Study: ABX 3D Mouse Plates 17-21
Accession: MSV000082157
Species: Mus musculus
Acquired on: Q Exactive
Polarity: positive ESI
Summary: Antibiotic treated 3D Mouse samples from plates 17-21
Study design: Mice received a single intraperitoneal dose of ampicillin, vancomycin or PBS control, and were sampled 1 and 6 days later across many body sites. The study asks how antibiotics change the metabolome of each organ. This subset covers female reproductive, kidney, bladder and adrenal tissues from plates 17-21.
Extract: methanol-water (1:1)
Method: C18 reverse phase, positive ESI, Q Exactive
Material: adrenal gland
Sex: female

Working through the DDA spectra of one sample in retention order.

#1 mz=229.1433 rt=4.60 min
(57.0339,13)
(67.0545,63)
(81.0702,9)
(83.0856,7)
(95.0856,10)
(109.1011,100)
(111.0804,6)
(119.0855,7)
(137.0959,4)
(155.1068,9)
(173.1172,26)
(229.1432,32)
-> Ion C12H21O4+, likely [M+H]+ of C12H20O4; structure open.
Peaks: 57.0339: C3H5O+ | 67.0545: C5H7+ | 81.0702: C6H9+ | 83.0856: C6H11+ | 95.0856: C7H11+ | 109.1011: C8H13+ | 111.0804: C7H11O+ | 119.0855: C9H11+ | 137.0959: C9H13O+ (C3H8O3 lost) | 155.1068: C9H15O2+ (C3H6O2 lost) | 173.1172: C9H17O3+ (C3H4O lost) | 229.1432: C12H21O4+ precursor

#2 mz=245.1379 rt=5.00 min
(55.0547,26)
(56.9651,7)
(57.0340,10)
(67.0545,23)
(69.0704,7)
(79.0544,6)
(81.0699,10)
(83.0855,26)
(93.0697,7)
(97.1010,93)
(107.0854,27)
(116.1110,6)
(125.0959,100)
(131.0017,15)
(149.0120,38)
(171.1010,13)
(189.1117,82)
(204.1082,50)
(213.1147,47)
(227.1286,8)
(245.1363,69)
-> No confident match or formula.

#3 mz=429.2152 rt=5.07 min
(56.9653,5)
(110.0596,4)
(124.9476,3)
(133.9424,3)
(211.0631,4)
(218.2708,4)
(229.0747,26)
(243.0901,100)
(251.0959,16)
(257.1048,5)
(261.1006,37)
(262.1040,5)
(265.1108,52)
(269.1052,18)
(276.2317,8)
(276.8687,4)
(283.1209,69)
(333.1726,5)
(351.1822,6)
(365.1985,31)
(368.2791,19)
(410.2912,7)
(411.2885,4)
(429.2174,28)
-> No confident match or formula.

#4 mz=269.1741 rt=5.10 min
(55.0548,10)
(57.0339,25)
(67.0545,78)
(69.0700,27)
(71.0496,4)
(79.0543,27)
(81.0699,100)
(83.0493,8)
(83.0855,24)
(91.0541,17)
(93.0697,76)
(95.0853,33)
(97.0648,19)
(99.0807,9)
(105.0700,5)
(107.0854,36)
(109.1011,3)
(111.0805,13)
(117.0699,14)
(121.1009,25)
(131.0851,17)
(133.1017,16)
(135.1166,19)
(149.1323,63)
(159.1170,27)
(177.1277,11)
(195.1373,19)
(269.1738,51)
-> Composition C15H25O4+; not identified further.
Peaks: 55.0548: C4H7+ | 57.0339: C3H5O+ | 67.0545: C5H7+ | 69.0700: C5H9+ | 79.0543: C6H7+ | 81.0699: C6H9+ | 83.0493: C5H7O+ | 83.0855: C6H11+ | 91.0541: C7H7+ | 93.0697: C7H9+ | 95.0853: C7H11+ | 97.0648: C6H9O+ | 99.0807: C6H11O+ | 105.0700: C8H9+ | 107.0854: C8H11+ | 111.0805: C7H11O+ | 117.0699: C9H9+ | 121.1009: C9H13+ | 131.0851: C10H11+ | 133.1017: C10H13+ | 135.1166: C10H15+ | 149.1323: C11H17+ | 159.1170: C12H15+ | 177.1277: C12H17O+ (C3H8O3 lost) | 195.1373: C12H19O2+ (C3H6O2 lost) | 269.1738: C15H25O4+ precursor

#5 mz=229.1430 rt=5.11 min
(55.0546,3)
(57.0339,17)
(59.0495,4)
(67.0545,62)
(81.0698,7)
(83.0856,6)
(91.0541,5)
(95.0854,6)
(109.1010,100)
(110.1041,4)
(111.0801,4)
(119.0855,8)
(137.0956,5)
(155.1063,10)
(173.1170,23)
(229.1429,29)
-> Composition C12H21O4+; not identified further.
Peaks: 57.0339: C3H5O+ | 67.0545: C5H7+ | 81.0698: C6H9+ | 83.0856: C6H11+ | 91.0541: C7H7+ | 95.0854: C7H11+ | 109.1010: C8H13+ | 111.0801: C7H11O+ | 119.0855: C9H11+ | 137.0956: C9H13O+ (C3H8O3 lost) | 155.1063: C9H15O2+ (C3H6O2 lost) | 173.1170: C9H17O3+ (C3H4O lost) | 229.1429: C12H21O4+ precursor

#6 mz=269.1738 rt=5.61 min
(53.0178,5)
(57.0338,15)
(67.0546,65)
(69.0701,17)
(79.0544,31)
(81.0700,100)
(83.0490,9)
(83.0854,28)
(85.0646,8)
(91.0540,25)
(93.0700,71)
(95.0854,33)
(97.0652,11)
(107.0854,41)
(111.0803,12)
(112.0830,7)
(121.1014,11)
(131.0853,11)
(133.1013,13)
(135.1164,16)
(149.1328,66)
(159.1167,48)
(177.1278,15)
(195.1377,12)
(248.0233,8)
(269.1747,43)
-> Composition C15H25O4+; not identified further.
Peaks: 57.0338: C3H5O+ | 67.0546: C5H7+ | 69.0701: C5H9+ | 79.0544: C6H7+ | 81.0700: C6H9+ | 83.0490: C5H7O+ | 83.0854: C6H11+ | 85.0646: C5H9O+ | 91.0540: C7H7+ | 93.0700: C7H9+ | 95.0854: C7H11+ | 97.0652: C6H9O+ | 107.0854: C8H11+ | 111.0803: C7H11O+ | 121.1014: C9H13+ | 131.0853: C10H11+ | 133.1013: C10H13+ | 135.1164: C10H15+ | 149.1328: C11H17+ | 159.1167: C12H15+ | 177.1278: C12H17O+ (C3H8O3 lost) | 195.1377: C12H19O2+ (C3H6O2 lost) | 269.1747: C15H25O4+ precursor

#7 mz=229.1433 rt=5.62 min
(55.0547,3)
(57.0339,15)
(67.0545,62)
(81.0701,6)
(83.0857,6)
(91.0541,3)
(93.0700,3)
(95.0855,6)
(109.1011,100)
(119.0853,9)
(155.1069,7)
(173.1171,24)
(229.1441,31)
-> Ion C12H21O4+, likely [M+H]+ of C12H20O4; structure open.
Peaks: 57.0339: C3H5O+ | 67.0545: C5H7+ | 81.0701: C6H9+ | 83.0857: C6H11+ | 95.0855: C7H11+ | 109.1011: C8H13+ | 119.0853: C9H11+ | 155.1069: C9H15O2+ (C3H6O2 lost) | 173.1171: C9H17O3+ (C3H4O lost) | 229.1441: C12H21O4+ precursor

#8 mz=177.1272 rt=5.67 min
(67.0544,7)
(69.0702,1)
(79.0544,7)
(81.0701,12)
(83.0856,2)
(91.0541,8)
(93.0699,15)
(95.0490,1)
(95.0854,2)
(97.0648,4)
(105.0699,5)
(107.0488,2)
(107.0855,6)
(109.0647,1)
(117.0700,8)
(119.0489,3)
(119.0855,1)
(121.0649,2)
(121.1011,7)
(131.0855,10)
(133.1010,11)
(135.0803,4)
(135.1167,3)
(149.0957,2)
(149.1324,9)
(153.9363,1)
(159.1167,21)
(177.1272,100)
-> Composition C12H17O+; not identified further.
Peaks: 67.0544: C5H7+ | 69.0702: C5H9+ | 79.0544: C6H7+ (C6H10O lost) | 81.0701: C6H9+ (C6H8O lost) | 83.0856: C6H11+ (C6H6O lost) | 91.0541: C7H7+ (C5H10O lost) | 93.0699: C7H9+ (C5H8O lost) | 95.0490: C6H7O+ (C6H10 lost) | 95.0854: C7H11+ (C5H6O lost) | 97.0648: C6H9O+ (C6H8 lost) | 105.0699: C8H9+ (C4H8O lost) | 107.0488: C7H7O+ (C5H10 lost) | 107.0855: C8H11+ (C4H6O lost) | 109.0647: C7H9O+ (C5H8 lost) | 117.0700: C9H9+ (C3H8O lost) | 119.0489: C8H7O+ (C4H10 lost) | 119.0855: C9H11+ (C3H6O lost) | 121.0649: C8H9O+ (C4H8 lost) | 121.1011: C9H13+ (C3H4O lost) | 131.0855: C10H11+ (C2H6O lost) | 133.1010: C10H13+ (C2H4O lost) | 135.0803: C9H11O+ (C3H6 lost) | 135.1167: C10H15+ (C2H2O lost) | 149.0957: C10H13O+ (C2H4 lost) | 149.1324: C11H17+ (CO lost) | 159.1167: C12H15+ (H2O lost) | 177.1272: C12H17O+ precursor

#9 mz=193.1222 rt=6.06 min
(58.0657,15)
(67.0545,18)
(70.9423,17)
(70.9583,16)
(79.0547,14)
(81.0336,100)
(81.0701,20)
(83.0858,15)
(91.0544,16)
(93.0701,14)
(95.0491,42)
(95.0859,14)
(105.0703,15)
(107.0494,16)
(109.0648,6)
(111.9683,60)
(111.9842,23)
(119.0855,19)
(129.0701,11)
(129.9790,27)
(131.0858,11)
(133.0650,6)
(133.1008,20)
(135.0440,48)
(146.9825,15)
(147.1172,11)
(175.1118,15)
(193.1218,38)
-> Composition C12H17O2+; not identified further.
Ranked candidates for C12H18O3 [M+H-H2O]+: 2-furan-octanoic acid, O=C(O)CCCCCCCc1ccco1 0.46 | Jasmonic acid, CCC=CCC1C(=O)CCC1CC(=O)O 0.05 | something else 0.49
Peaks: 67.0545: C5H7+ | 79.0547: C6H7+ | 81.0336: C5H5O+ | 81.0701: C6H9+ | 83.0858: C6H11+ | 91.0544: C7H7+ | 93.0701: C7H9+ | 95.0491: C6H7O+ (C6H10O lost) | 95.0859: C7H11+ (C5H6O2 lost) | 105.0703: C8H9+ (C4H8O2 lost) | 107.0494: C7H7O+ (C5H10O lost) | 109.0648: C7H9O+ (C5H8O lost) | 119.0855: C9H11+ (C3H6O2 lost) | 129.0701: C10H9+ (C2H8O2 lost) | 131.0858: C10H11+ (C2H6O2 lost) | 133.0650: C9H9O+ (C3H8O lost) | 133.1008: C10H13+ (C2H4O2 lost) | 135.0440: C8H7O2+ (C4H10 lost) | 147.1172: C11H15+ (CH2O2 lost) | 175.1118: C12H15O+ (H2O lost) | 193.1218: C12H17O2+ precursor

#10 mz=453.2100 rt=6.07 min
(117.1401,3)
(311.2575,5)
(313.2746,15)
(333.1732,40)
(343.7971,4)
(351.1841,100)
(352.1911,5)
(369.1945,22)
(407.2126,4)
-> No confident match or formula.

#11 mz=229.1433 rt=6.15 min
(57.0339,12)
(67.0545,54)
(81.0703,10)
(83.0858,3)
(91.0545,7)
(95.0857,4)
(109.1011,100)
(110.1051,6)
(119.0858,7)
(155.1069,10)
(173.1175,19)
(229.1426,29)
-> Ion C12H21O4+, likely [M+H]+ of C12H20O4; structure open.
Peaks: 57.0339: C3H5O+ | 67.0545: C5H7+ | 81.0703: C6H9+ | 91.0545: C7H7+ | 95.0857: C7H11+ | 109.1011: C8H13+ | 119.0858: C9H11+ | 155.1069: C9H15O2+ (C3H6O2 lost) | 173.1175: C9H17O3+ (C3H4O lost) | 229.1426: C12H21O4+ precursor

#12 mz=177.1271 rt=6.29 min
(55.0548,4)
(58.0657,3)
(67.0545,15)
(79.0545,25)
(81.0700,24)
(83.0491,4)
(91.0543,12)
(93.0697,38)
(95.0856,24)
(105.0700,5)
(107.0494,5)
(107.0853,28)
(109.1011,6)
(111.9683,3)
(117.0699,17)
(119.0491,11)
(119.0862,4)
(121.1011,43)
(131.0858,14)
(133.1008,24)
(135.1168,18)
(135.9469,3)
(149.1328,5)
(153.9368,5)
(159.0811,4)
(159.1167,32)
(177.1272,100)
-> Composition C12H17O+; not identified further.
Peaks: 55.0548: C4H7+ | 67.0545: C5H7+ | 79.0545: C6H7+ (C6H10O lost) | 81.0700: C6H9+ (C6H8O lost) | 83.0491: C5H7O+ (C7H10 lost) | 91.0543: C7H7+ (C5H10O lost) | 93.0697: C7H9+ (C5H8O lost) | 95.0856: C7H11+ (C5H6O lost) | 105.0700: C8H9+ (C4H8O lost) | 107.0494: C7H7O+ (C5H10 lost) | 107.0853: C8H11+ (C4H6O lost) | 109.1011: C8H13+ (C4H4O lost) | 117.0699: C9H9+ (C3H8O lost) | 119.0491: C8H7O+ (C4H10 lost) | 119.0862: C9H11+ (C3H6O lost) | 121.1011: C9H13+ (C3H4O lost) | 131.0858: C10H11+ (C2H6O lost) | 133.1008: C10H13+ (C2H4O lost) | 135.1168: C10H15+ (C2H2O lost) | 149.1328: C11H17+ (CO lost) | 159.1167: C12H15+ (H2O lost) | 177.1272: C12H17O+ precursor

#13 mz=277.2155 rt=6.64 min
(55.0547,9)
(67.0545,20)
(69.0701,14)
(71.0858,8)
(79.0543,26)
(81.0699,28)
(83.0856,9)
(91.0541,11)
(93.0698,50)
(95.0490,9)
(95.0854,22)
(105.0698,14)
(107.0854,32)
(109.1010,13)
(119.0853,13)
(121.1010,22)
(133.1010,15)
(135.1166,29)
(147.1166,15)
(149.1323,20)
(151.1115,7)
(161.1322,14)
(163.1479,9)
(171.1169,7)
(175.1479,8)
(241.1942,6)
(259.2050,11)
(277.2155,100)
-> Composition C18H29O2+; not identified further.
Peaks: 55.0547: C4H7+ | 67.0545: C5H7+ | 69.0701: C5H9+ | 71.0858: C5H11+ | 79.0543: C6H7+ | 81.0699: C6H9+ | 83.0856: C6H11+ | 91.0541: C7H7+ | 93.0698: C7H9+ | 95.0490: C6H7O+ | 95.0854: C7H11+ | 105.0698: C8H9+ | 107.0854: C8H11+ | 109.1010: C8H13+ | 119.0853: C9H11+ | 121.1010: C9H13+ | 133.1010: C10H13+ | 135.1166: C10H15+ | 147.1166: C11H15+ | 149.1323: C11H17+ | 151.1115: C10H15O+ | 161.1322: C12H17+ | 163.1479: C12H19+ | 175.1479: C13H19+ | 241.1942: C18H25+ (2 H2O lost) | 259.2050: C18H27O+ (H2O lost) | 277.2155: C18H29O2+ precursor

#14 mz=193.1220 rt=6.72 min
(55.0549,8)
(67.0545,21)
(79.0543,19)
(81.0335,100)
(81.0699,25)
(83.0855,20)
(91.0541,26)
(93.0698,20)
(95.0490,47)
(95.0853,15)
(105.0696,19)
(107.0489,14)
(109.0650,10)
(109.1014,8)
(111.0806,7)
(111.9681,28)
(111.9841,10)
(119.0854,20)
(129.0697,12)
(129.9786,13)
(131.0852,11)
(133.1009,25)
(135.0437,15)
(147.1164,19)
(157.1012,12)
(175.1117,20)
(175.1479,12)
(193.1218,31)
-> Composition C12H17O2+; not identified further.
Peaks: 55.0549: C4H7+ | 67.0545: C5H7+ | 79.0543: C6H7+ | 81.0335: C5H5O+ | 81.0699: C6H9+ | 83.0855: C6H11+ | 91.0541: C7H7+ | 93.0698: C7H9+ | 95.0490: C6H7O+ (C6H10O lost) | 95.0853: C7H11+ (C5H6O2 lost) | 105.0696: C8H9+ (C4H8O2 lost) | 107.0489: C7H7O+ (C5H10O lost) | 109.0650: C7H9O+ (C5H8O lost) | 109.1014: C8H13+ (C4H4O2 lost) | 111.0806: C7H11O+ (C5H6O lost) | 119.0854: C9H11+ (C3H6O2 lost) | 129.0697: C10H9+ (C2H8O2 lost) | 131.0852: C10H11+ (C2H6O2 lost) | 133.1009: C10H13+ (C2H4O2 lost) | 135.0437: C8H7O2+ (C4H10 lost) | 147.1164: C11H15+ (CH2O2 lost) | 157.1012: C12H13+ (2 H2O lost) | 175.1117: C12H15O+ (H2O lost) | 193.1218: C12H17O2+ precursor

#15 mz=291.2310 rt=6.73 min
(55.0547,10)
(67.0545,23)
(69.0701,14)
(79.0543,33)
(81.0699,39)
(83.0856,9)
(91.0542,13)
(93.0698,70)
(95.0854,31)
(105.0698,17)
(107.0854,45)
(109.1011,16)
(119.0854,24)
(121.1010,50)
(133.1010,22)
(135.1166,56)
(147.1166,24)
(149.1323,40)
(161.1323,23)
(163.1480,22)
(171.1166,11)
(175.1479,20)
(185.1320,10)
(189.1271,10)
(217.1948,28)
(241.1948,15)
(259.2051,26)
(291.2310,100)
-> Composition C19H31O2+; not identified further. Class: Fatty Acyls.
Peaks: 55.0547: C4H7+ | 67.0545: C5H7+ | 69.0701: C5H9+ | 79.0543: C6H7+ | 81.0699: C6H9+ | 83.0856: C6H11+ | 91.0542: C7H7+ | 93.0698: C7H9+ | 95.0854: C7H11+ | 105.0698: C8H9+ | 107.0854: C8H11+ | 109.1011: C8H13+ | 119.0854: C9H11+ | 121.1010: C9H13+ | 133.1010: C10H13+ | 135.1166: C10H15+ | 147.1166: C11H15+ | 149.1323: C11H17+ | 161.1323: C12H17+ | 163.1480: C12H19+ | 175.1479: C13H19+ | 189.1271: C13H17O+ | 217.1948: C16H25+ (C3H6O2 lost) | 241.1948: C18H25+ (CH6O2 lost) | 259.2051: C18H27O+ (CH4O lost) | 291.2310: C19H31O2+ precursor

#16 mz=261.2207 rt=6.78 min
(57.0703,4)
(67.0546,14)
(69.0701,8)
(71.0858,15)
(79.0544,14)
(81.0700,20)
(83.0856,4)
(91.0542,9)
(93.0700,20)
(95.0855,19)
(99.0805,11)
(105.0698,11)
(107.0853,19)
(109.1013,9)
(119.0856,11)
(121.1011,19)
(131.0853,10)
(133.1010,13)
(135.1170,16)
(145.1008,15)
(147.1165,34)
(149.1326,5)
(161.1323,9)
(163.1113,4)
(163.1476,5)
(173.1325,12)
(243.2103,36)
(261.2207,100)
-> Composition C18H29O+; not identified further. Class: Fatty Acyls.
Peaks: 57.0703: C4H9+ | 67.0546: C5H7+ | 69.0701: C5H9+ | 71.0858: C5H11+ | 79.0544: C6H7+ | 81.0700: C6H9+ | 83.0856: C6H11+ | 91.0542: C7H7+ | 93.0700: C7H9+ | 95.0855: C7H11+ | 99.0805: C6H11O+ | 105.0698: C8H9+ | 107.0853: C8H11+ | 109.1013: C8H13+ | 119.0856: C9H11+ | 121.1011: C9H13+ | 131.0853: C10H11+ | 133.1010: C10H13+ | 135.1170: C10H15+ | 145.1008: C11H13+ | 147.1165: C11H15+ | 149.1326: C11H17+ | 161.1323: C12H17+ | 163.1113: C11H15O+ (C7H14 lost) | 163.1476: C12H19+ (C6H10O lost) | 173.1325: C13H17+ (C5H12O lost) | 243.2103: C18H27+ (H2O lost) | 261.2207: C18H29O+ precursor

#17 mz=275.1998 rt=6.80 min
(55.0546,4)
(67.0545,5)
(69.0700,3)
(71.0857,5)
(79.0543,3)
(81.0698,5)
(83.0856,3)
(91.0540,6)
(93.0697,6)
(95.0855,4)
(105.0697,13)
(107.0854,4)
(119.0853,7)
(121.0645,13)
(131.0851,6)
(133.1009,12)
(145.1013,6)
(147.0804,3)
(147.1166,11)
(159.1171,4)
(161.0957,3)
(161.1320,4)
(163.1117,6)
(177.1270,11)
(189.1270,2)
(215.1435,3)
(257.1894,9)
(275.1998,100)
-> Composition C18H27O2+; not identified further. Class: Fatty Acyls.
Peaks: 55.0546: C4H7+ | 67.0545: C5H7+ | 69.0700: C5H9+ | 71.0857: C5H11+ | 79.0543: C6H7+ | 81.0698: C6H9+ | 83.0856: C6H11+ | 91.0540: C7H7+ | 93.0697: C7H9+ | 95.0855: C7H11+ | 105.0697: C8H9+ | 107.0854: C8H11+ | 119.0853: C9H11+ | 121.0645: C8H9O+ | 131.0851: C10H11+ | 133.1009: C10H13+ | 145.1013: C11H13+ | 147.0804: C10H11O+ | 147.1166: C11H15+ | 159.1171: C12H15+ | 161.0957: C11H13O+ | 161.1320: C12H17+ | 163.1117: C11H15O+ | 177.1270: C12H17O+ (C6H10O lost) | 189.1270: C13H17O+ (C5H10O lost) | 215.1435: C15H19O+ (C3H8O lost) | 257.1894: C18H25O+ (H2O lost) | 275.1998: C18H27O2+ precursor

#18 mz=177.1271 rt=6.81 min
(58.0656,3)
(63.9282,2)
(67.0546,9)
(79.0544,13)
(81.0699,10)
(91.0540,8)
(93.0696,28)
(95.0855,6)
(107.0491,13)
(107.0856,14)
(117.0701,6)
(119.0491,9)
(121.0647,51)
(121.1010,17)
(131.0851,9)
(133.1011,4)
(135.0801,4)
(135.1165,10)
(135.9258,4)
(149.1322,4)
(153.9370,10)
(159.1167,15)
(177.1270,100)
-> Composition C12H17O+; not identified further.
Peaks: 67.0546: C5H7+ | 79.0544: C6H7+ (C6H10O lost) | 81.0699: C6H9+ (C6H8O lost) | 91.0540: C7H7+ (C5H10O lost) | 93.0696: C7H9+ (C5H8O lost) | 95.0855: C7H11+ (C5H6O lost) | 107.0491: C7H7O+ (C5H10 lost) | 107.0856: C8H11+ (C4H6O lost) | 117.0701: C9H9+ (C3H8O lost) | 119.0491: C8H7O+ (C4H10 lost) | 121.0647: C8H9O+ (C4H8 lost) | 121.1010: C9H13+ (C3H4O lost) | 131.0851: C10H11+ (C2H6O lost) | 133.1011: C10H13+ (C2H4O lost) | 135.0801: C9H11O+ (C3H6 lost) | 135.1165: C10H15+ (C2H2O lost) | 149.1322: C11H17+ (CO lost) | 159.1167: C12H15+ (H2O lost) | 177.1270: C12H17O+ precursor

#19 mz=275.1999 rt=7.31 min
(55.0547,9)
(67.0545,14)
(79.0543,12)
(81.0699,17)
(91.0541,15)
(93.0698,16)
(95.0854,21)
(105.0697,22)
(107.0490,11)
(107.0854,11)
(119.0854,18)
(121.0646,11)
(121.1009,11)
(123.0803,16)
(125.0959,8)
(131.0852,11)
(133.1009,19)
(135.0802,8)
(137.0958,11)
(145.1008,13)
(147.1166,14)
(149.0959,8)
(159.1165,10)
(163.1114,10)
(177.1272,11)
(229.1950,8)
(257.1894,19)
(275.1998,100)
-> Composition C18H27O2+; not identified further.
Peaks: 55.0547: C4H7+ | 67.0545: C5H7+ | 79.0543: C6H7+ | 81.0699: C6H9+ | 91.0541: C7H7+ | 93.0698: C7H9+ | 95.0854: C7H11+ | 105.0697: C8H9+ | 107.0490: C7H7O+ | 107.0854: C8H11+ | 119.0854: C9H11+ | 121.0646: C8H9O+ | 121.1009: C9H13+ | 123.0803: C8H11O+ | 125.0959: C8H13O+ | 131.0852: C10H11+ | 133.1009: C10H13+ | 135.0802: C9H11O+ | 137.0958: C9H13O+ | 145.1008: C11H13+ | 147.1166: C11H15+ | 149.0959: C10H13O+ | 159.1165: C12H15+ | 163.1114: C11H15O+ | 177.1272: C12H17O+ (C6H10O lost) | 229.1950: C17H25+ (CH2O2 lost) | 257.1894: C18H25O+ (H2O lost) | 275.1998: C18H27O2+ precursor

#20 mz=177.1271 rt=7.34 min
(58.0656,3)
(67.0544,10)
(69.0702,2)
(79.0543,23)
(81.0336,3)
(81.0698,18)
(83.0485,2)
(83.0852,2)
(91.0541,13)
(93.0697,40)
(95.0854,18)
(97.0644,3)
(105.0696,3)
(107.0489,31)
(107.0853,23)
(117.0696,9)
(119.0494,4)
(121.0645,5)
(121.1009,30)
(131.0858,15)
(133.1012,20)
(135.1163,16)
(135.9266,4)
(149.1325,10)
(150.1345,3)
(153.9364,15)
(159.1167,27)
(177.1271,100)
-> Composition C12H17O+; not identified further.
Peaks: 67.0544: C5H7+ | 69.0702: C5H9+ | 79.0543: C6H7+ (C6H10O lost) | 81.0336: C5H5O+ (C7H12 lost) | 81.0698: C6H9+ (C6H8O lost) | 83.0485: C5H7O+ (C7H10 lost) | 83.0852: C6H11+ (C6H6O lost) | 91.0541: C7H7+ (C5H10O lost) | 93.0697: C7H9+ (C5H8O lost) | 95.0854: C7H11+ (C5H6O lost) | 97.0644: C6H9O+ (C6H8 lost) | 105.0696: C8H9+ (C4H8O lost) | 107.0489: C7H7O+ (C5H10 lost) | 107.0853: C8H11+ (C4H6O lost) | 117.0696: C9H9+ (C3H8O lost) | 119.0494: C8H7O+ (C4H10 lost) | 121.0645: C8H9O+ (C4H8 lost) | 121.1009: C9H13+ (C3H4O lost) | 131.0858: C10H11+ (C2H6O lost) | 133.1012: C10H13+ (C2H4O lost) | 135.1163: C10H15+ (C2H2O lost) | 149.1325: C11H17+ (CO lost) | 159.1167: C12H15+ (H2O lost) | 177.1271: C12H17O+ precursor

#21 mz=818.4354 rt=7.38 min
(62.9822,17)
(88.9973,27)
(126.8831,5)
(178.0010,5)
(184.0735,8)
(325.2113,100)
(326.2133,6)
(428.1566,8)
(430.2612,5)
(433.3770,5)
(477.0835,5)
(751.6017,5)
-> Not annotated.

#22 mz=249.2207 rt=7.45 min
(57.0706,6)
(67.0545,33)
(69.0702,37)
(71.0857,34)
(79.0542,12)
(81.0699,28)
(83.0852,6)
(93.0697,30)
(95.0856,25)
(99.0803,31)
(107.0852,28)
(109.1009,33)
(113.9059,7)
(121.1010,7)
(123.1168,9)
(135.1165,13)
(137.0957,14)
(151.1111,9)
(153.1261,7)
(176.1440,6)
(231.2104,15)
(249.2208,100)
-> Composition C17H29O+; not identified further.
Peaks: 57.0706: C4H9+ | 67.0545: C5H7+ | 69.0702: C5H9+ | 71.0857: C5H11+ | 79.0542: C6H7+ | 81.0699: C6H9+ | 83.0852: C6H11+ | 93.0697: C7H9+ | 95.0856: C7H11+ | 99.0803: C6H11O+ | 107.0852: C8H11+ | 109.1009: C8H13+ | 121.1010: C9H13+ | 123.1168: C9H15+ | 135.1165: C10H15+ | 137.0957: C9H13O+ | 151.1111: C10H15O+ (C7H14 lost) | 231.2104: C17H27+ (H2O lost) | 249.2208: C17H29O+ precursor
